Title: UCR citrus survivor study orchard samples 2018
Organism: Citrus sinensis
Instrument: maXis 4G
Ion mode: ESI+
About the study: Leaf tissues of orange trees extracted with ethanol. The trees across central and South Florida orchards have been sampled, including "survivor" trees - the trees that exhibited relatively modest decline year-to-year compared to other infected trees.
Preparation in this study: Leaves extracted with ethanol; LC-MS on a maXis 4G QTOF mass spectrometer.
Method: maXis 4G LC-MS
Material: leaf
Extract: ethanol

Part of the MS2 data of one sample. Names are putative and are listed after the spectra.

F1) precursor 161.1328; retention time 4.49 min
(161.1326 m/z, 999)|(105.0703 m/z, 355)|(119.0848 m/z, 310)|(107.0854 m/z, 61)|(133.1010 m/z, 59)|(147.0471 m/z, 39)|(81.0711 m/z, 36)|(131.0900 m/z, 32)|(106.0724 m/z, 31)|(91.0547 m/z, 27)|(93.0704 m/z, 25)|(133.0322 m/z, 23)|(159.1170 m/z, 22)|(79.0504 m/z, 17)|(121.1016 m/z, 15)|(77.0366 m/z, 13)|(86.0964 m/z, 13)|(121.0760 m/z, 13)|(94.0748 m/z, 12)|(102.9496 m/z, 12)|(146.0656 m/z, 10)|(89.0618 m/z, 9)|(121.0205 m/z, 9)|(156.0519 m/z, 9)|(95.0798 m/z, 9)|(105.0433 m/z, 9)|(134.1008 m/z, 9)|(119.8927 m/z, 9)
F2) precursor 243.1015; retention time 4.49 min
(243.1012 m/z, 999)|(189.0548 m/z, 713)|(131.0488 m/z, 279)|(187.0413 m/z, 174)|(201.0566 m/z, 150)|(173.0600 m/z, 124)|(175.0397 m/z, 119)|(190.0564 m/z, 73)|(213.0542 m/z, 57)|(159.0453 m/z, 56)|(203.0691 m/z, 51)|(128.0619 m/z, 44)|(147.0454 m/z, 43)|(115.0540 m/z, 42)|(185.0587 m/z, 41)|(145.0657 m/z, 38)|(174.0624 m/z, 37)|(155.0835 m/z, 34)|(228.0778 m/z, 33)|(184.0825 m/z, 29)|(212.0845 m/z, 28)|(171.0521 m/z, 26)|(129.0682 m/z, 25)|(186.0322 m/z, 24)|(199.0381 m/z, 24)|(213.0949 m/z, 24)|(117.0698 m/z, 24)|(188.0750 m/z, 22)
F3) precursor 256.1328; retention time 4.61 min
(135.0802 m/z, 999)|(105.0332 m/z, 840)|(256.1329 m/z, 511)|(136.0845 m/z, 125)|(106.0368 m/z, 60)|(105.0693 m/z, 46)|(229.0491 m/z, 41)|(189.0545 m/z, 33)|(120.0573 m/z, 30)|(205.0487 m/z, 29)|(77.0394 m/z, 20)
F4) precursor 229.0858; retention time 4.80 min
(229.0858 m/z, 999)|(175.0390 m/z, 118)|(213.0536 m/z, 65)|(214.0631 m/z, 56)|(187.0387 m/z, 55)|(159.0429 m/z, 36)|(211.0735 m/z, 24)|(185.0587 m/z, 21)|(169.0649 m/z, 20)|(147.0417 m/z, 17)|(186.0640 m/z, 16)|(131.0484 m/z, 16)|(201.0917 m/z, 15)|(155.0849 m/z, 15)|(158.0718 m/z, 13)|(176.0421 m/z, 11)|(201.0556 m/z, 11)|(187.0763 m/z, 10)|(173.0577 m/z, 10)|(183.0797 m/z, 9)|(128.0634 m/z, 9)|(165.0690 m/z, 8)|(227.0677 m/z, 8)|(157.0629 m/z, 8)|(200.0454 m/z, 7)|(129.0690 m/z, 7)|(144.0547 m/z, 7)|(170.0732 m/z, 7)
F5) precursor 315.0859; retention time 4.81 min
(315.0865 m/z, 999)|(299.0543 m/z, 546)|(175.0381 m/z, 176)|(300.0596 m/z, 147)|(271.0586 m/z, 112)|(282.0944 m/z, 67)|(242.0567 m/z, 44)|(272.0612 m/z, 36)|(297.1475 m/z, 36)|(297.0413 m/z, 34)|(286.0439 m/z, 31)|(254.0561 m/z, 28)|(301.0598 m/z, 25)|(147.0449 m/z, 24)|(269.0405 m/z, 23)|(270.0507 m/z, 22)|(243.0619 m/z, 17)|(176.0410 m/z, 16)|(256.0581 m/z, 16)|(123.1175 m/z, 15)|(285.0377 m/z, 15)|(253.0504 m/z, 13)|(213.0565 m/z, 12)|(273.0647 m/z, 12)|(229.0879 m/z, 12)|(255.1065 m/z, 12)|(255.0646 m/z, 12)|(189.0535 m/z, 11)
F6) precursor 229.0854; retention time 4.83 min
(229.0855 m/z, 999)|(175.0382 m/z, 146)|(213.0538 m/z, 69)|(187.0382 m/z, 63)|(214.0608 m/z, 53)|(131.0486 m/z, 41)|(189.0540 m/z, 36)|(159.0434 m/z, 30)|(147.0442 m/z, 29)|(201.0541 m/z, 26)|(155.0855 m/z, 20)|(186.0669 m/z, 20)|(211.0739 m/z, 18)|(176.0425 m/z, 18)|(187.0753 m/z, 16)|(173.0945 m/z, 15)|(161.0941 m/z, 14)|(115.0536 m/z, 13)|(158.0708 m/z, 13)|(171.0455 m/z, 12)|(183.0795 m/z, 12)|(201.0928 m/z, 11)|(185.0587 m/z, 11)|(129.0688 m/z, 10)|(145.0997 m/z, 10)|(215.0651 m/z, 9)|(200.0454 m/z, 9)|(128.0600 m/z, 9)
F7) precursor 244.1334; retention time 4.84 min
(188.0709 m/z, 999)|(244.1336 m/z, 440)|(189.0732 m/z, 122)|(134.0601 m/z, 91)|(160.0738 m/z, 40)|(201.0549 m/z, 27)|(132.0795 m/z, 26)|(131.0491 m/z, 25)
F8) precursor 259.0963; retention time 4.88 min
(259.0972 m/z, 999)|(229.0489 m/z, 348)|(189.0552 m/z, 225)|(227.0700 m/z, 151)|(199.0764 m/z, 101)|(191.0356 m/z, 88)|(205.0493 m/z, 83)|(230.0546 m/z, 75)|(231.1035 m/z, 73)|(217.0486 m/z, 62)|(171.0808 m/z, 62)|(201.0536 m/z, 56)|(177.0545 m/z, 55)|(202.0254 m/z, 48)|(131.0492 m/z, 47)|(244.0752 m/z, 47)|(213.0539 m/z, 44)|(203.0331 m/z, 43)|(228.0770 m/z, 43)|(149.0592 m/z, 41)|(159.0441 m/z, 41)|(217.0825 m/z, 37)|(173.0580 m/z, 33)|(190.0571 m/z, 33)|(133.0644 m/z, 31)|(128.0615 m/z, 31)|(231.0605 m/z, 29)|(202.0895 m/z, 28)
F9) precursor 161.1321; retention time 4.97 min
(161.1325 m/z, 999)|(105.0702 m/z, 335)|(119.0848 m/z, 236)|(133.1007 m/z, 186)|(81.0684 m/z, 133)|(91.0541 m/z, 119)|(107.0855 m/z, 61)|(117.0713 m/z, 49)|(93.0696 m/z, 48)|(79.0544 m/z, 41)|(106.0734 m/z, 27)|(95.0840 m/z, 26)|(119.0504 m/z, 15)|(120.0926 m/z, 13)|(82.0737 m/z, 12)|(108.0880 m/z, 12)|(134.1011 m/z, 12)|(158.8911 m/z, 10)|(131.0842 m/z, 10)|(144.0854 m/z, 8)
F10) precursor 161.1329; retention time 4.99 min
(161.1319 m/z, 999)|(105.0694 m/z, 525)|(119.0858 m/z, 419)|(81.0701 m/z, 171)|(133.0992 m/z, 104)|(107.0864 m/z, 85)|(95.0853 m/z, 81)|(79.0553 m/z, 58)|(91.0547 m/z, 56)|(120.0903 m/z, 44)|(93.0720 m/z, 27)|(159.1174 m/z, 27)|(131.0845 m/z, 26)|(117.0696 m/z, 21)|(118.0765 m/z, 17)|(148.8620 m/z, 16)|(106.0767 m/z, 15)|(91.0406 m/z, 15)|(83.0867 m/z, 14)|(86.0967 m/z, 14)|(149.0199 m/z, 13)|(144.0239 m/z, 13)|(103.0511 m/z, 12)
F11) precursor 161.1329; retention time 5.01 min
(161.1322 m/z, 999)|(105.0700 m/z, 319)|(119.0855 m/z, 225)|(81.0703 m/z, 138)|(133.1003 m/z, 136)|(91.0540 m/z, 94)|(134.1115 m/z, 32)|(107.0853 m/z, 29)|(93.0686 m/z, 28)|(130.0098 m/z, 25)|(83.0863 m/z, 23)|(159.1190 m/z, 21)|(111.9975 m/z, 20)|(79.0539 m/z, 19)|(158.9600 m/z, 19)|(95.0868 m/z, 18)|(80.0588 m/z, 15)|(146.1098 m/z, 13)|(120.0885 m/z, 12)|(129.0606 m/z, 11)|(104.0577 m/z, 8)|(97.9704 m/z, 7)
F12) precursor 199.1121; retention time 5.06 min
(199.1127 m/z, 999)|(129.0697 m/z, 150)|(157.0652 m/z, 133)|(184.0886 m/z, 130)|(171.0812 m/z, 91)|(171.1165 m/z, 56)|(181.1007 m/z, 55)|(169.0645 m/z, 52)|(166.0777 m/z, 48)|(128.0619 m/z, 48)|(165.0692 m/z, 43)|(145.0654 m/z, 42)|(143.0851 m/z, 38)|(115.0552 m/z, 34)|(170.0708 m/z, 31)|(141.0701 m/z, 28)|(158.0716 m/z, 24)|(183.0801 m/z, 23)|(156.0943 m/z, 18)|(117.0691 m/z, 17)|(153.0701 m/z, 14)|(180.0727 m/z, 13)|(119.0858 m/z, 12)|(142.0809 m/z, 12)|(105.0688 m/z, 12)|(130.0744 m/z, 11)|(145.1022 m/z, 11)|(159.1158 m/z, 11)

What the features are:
F1 (161.1328): Ion formula C12H17+; adduct and structure open.
Peak assignments: 91.0547: C7H7+ loss of C5H10; 93.0704: C7H9+ loss of C5H8; 105.0703: C8H9+ loss of C4H8; 107.0854: C8H11+ loss of C4H6; 119.0848: C9H11+ loss of C3H6; 121.1016: C9H13+ loss of C3H4; 133.1010: C10H13+ loss of C2H4; 161.1326: C12H17+ precursor
Structure candidates for C12H18O [M+H-H2O]+, most likely first: 1-ethenyl-2-methyl-5-prop-1-en-2-ylcyclohex-2-en-1-ol, C=CC1(O)CC(C(=C)C)CC=C1C (0.03); CC1(C)C2CC=C(C3(O)CC3)C1C2 (0.03); 3-(6,6-dimethyl-2-bicyclo[3.1.1]hept-2-enyl)prop-2-en-1-ol, CC1(C)C2CC=C(C=CCO)C1C2 (0.03); 4,7-dimethyl-2,3,4,4a,5,6-hexahydronaphthalen-2-ol, CC1=CC2=CC(O)CC(C)C2CC1 (0.03); something else (0.88)
F2 (243.1015): Ion formula C15H15O3+; adduct and structure open. Class: Coumarins and derivatives. (p = 1.00).
Peak assignments: 115.0540: C9H7+ loss of C6H8O3; 131.0488: C9H7O+ loss of C6H8O2; 145.0657: C10H9O+ loss of C5H6O2; 173.0600: C11H9O2+ loss of C4H6O; 175.0397: C10H7O3+ loss of C5H8; 185.0587: C12H9O2+ loss of C3H6O; 189.0548: C11H9O3+ loss of C4H6; 213.0542: C13H9O3+ loss of C2H6; 243.1012: C15H15O3+ precursor
F3 (256.1328): Ion formula C16H18NO2+; adduct and structure open. (p = 1.00).
Peak assignments: 105.0332: C7H5O+ loss of C9H13NO; 105.0693: C8H9+ loss of C8H9NO2; 135.0802: C9H11O+ loss of C7H7NO; 256.1329: C16H18NO2+ precursor
F4 (229.0858): Ion formula C14H13O3+; adduct and structure open. (p = 1.00).
Peak assignments: 129.0690: C10H9+ loss of C4H4O3; 131.0484: C9H7O+ loss of C5H6O2; 155.0849: C12H11+ loss of C2H2O3; 158.0718: C11H10O+•; 165.0690: C13H9+ loss of CH2O2 + H2O; 169.0649: C12H9O+ loss of C2H4O2; 175.0390: C10H7O3+ loss of C4H6; 183.0797: C13H11O+ loss of CH2O2; 185.0587: C12H9O2+ loss of C2H4O; 187.0387: C11H7O3+ loss of C3H6; 201.0917: C13H13O2+ loss of CO; 213.0536: C13H9O3+ loss of CH4; 214.0631: C13H10O3+•; 229.0858: C14H13O3+ precursor
F5 (315.0859): Ion C17H15O6+, likely [M+H]+ of C17H14O6; structure open. (p = 0.94).
Peak assignments: 147.0449: C9H7O2+ loss of C8H8O4; 175.0381: C10H7O3+ loss of C7H8O3; 299.0543: C16H11O6+ loss of CH4; 315.0865: C17H15O6+ precursor
F6 (229.0854): Ion formula C14H13O3+; adduct and structure open. (p = 1.00).
Peak assignments: 115.0536: C9H7+ loss of C5H6O3; 129.0688: C10H9+ loss of C4H4O3; 131.0486: C9H7O+ loss of C5H6O2; 147.0442: C9H7O2+ loss of C5H6O; 155.0855: C12H11+ loss of C2H2O3; 159.0434: C10H7O2+ loss of C4H6O; 175.0382: C10H7O3+ loss of C4H6; 183.0795: C13H11O+ loss of CH2O2; 185.0587: C12H9O2+ loss of C2H4O; 186.0669: C12H10O2+•; 187.0382: C11H7O3+ loss of C3H6; 187.0753: C12H11O2+ loss of C2H2O; 189.0540: C11H9O3+ loss of C3H4; 201.0541: C12H9O3+ loss of C2H4; 213.0538: C13H9O3+ loss of CH4; 229.0855: C14H13O3+ precursor
F7 (244.1334): Ion C15H18NO2+, likely [M+H]+ of C15H17NO2; structure open. Class: Quinolines and derivatives. (p = 0.99).
Peak assignments: 134.0601: C8H8NO+ loss of C7H10O; 188.0709: C11H10NO2+ loss of C4H8; 244.1336: C15H18NO2+ precursor
Structure candidates for C15H17NO2 [M+H]+, most likely first: Cn1c(=O)c2c(c3ccccc31)OC(C)(C)CC2 (0.20); something else (0.80)
F8 (259.0963): Ion formula C15H15O4+; adduct and structure open. (p = 1.00).
Peak assignments: 131.0492: C9H7O+ loss of C6H8O3; 133.0644: C9H9O+ loss of C6H6O3; 149.0592: C9H9O2+ loss of C6H6O2; 159.0441: C10H7O2+ loss of C5H8O2; 171.0808: C12H11O+ loss of C3H4O3; 177.0545: C10H9O3+ loss of C5H6O; 189.0552: C11H9O3+ loss of C4H6O; 201.0536: C12H9O3+ loss of C3H6O; 202.0254: C11H6O4+•; 203.0331: C11H7O4+ loss of C4H8; 205.0493: C11H9O4+ loss of C4H6; 213.0539: C13H9O3+ loss of C2H6O; 217.0486: C12H9O4+ loss of C3H6; 227.0700: C14H11O3+ loss of CH4O; 228.0770: C14H12O3+•; 229.0489: C13H9O4+ loss of C2H6; 259.0972: C15H15O4+ precursor
F9 (161.1321): Ion formula C12H17+; adduct and structure open. (p = 0.99).
Peak assignments: 79.0544: C6H7+ loss of C6H10; 91.0541: C7H7+ loss of C5H10; 93.0696: C7H9+ loss of C5H8; 105.0702: C8H9+ loss of C4H8; 107.0855: C8H11+ loss of C4H6; 119.0848: C9H11+ loss of C3H6; 133.1007: C10H13+ loss of C2H4; 161.1325: C12H17+ precursor
F10 (161.1329): Ion formula C12H17+; adduct and structure open.
Peak assignments: 81.0701: C6H9+ loss of C6H8; 91.0547: C7H7+ loss of C5H10; 95.0853: C7H11+ loss of C5H6; 105.0694: C8H9+ loss of C4H8; 107.0864: C8H11+ loss of C4H6; 119.0858: C9H11+ loss of C3H6; 131.0845: C10H11+ loss of C2H6; 161.1319: C12H17+ precursor
F11 (161.1329): Ion formula C12H17+; adduct and structure open. (p = 0.99).
Peak assignments: 79.0539: C6H7+ loss of C6H10; 81.0703: C6H9+ loss of C6H8; 83.0863: C6H11+ loss of C6H6; 91.0540: C7H7+ loss of C5H10; 105.0700: C8H9+ loss of C4H8; 107.0853: C8H11+ loss of C4H6; 119.0855: C9H11+ loss of C3H6; 133.1003: C10H13+ loss of C2H4; 161.1322: C12H17+ precursor
F12 (199.1121): Ion formula C14H15O+; adduct and structure open. (p = 1.00).
Peak assignments: 105.0688: C8H9+ loss of C6H6O; 117.0691: C9H9+ loss of C5H6O; 119.0858: C9H11+ loss of C5H4O; 128.0619: C10H8+•; 129.0697: C10H9+ loss of C4H6O; 141.0701: C11H9+ loss of C3H6O; 143.0851: C11H11+ loss of C3H4O; 145.0654: C10H9O+ loss of C4H6; 153.0701: C12H9+ loss of C2H6O; 157.0652: C11H9O+ loss of C3H6; 158.0716: C11H10O+•; 165.0692: C13H9+ loss of CH6O; 166.0777: C13H10+•; 169.0645: C12H9O+ loss of C2H6; 171.0812: C12H11O+ loss of C2H4; 171.1165: C13H15+ loss of CO; 181.1007: C14H13+ loss of H2O; 183.0801: C13H11O+ loss of CH4; 184.0886: C13H12O+•; 199.1127: C14H15O+ precursor
